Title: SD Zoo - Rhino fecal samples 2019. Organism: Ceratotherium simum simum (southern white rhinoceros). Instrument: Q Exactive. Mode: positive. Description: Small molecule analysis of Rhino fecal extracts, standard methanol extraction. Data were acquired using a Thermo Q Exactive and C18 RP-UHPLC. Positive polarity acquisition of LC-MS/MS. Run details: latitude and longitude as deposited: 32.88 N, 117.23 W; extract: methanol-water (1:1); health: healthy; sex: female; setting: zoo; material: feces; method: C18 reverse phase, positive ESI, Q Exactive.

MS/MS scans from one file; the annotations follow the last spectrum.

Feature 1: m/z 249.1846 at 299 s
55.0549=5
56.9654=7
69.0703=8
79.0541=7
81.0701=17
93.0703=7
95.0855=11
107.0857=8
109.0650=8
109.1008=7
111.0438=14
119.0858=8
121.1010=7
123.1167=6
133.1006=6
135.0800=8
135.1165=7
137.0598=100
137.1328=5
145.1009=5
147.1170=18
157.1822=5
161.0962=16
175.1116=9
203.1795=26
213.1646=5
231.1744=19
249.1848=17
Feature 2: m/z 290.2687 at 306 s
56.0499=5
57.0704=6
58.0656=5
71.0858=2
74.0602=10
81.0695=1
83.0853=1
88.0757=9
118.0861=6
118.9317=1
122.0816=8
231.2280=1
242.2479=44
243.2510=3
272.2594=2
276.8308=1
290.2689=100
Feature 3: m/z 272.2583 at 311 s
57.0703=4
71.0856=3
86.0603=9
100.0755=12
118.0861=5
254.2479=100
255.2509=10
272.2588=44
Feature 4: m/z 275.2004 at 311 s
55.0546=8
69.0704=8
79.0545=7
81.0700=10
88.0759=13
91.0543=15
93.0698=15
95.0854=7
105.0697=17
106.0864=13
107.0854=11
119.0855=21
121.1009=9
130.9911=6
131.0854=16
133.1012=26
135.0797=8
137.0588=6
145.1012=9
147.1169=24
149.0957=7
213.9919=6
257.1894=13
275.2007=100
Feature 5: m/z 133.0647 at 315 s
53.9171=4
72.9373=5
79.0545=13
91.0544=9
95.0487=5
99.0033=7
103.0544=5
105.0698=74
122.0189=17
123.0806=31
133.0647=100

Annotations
1 (249.1846): Composition C16H25O2+; not identified further.
Fragment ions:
55.0549 C4H7+
69.0703 C5H9+
79.0541 C6H7+
81.0701 C6H9+
93.0703 C7H9+
95.0855 C7H11+
107.0857 C8H11+
109.0650 C7H9O+
109.1008 C8H13+
111.0438 C6H7O2+
119.0858 C9H11+
121.1010 C9H13+
123.1167 C9H15+
133.1006 C10H13+
135.0800 C9H11O+
135.1165 C10H15+
137.0598 C8H9O2+
137.1328 C10H17+
145.1009 C11H13+
147.1170 C11H15+
161.0962 C11H13O+ (loss of C5H12O)
175.1116 C12H15O+ (loss of C4H10O)
203.1795 C15H23+ (loss of CH2O2)
213.1646 C16H21+ (loss of 2 H2O)
231.1744 C16H23O+ (loss of H2O)
249.1848 C16H25O2+ precursor
2 (290.2687): Likely formula C16H35NO3 ([M+H]+, ion C16H36NO3+).
Fragment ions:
56.0499 C3H6N+
57.0704 C4H9+
58.0656 C3H8N+
71.0858 C5H11+
74.0602 C3H8NO+
88.0757 C4H10NO+
118.0861 C5H12NO2+
122.0816 C4H12NO3+
242.2479 C15H32NO+ (loss of CH4O2)
272.2594 C16H34NO2+ (loss of H2O)
290.2689 C16H36NO3+ precursor
Possible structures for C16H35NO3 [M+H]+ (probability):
N,N-bis(2-hydroxyethyl)dodecan-1-amine oxide, CCCCCCCCCCCC[N+]([O-])(CCO)CCO, p=0.49
something else, p=0.51
3 (272.2583): Likely formula C16H33NO2 ([M+H]+, ion C16H34NO2+).
Fragment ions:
57.0703 C4H9+
86.0603 C4H8NO+
100.0755 C5H10NO+
118.0861 C5H12NO2+
254.2479 C16H32NO+ (loss of H2O)
272.2588 C16H34NO2+ precursor
Possible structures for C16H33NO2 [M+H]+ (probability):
CCCCCCCCCCCCN1CCOC(O)C1 (in silico), p=0.11
something else, p=0.89
4 (275.2004): Composition C18H27O2+; not identified further.
Fragment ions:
55.0546 C4H7+
69.0704 C5H9+
79.0545 C6H7+
81.0700 C6H9+
91.0543 C7H7+
93.0698 C7H9+
95.0854 C7H11+
105.0697 C8H9+
107.0854 C8H11+
119.0855 C9H11+
121.1009 C9H13+
131.0854 C10H11+
133.1012 C10H13+
135.0797 C9H11O+
137.0588 C8H9O2+
145.1012 C11H13+
147.1169 C11H15+
149.0957 C10H13O+
257.1894 C18H25O+ (loss of H2O)
275.2007 C18H27O2+ precursor
5 (133.0647): Composition C9H9O+; not identified further. Likely class: Benzene and substituted derivatives.
Fragment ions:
79.0545 C6H7+ (loss of C3H2O)
91.0544 C7H7+ (loss of C2H2O)
95.0487 C6H7O+ (loss of C3H2)
103.0544 C8H7+ (loss of CH2O)
105.0698 C8H9+ (loss of CO)
133.0647 C9H9O+ precursor
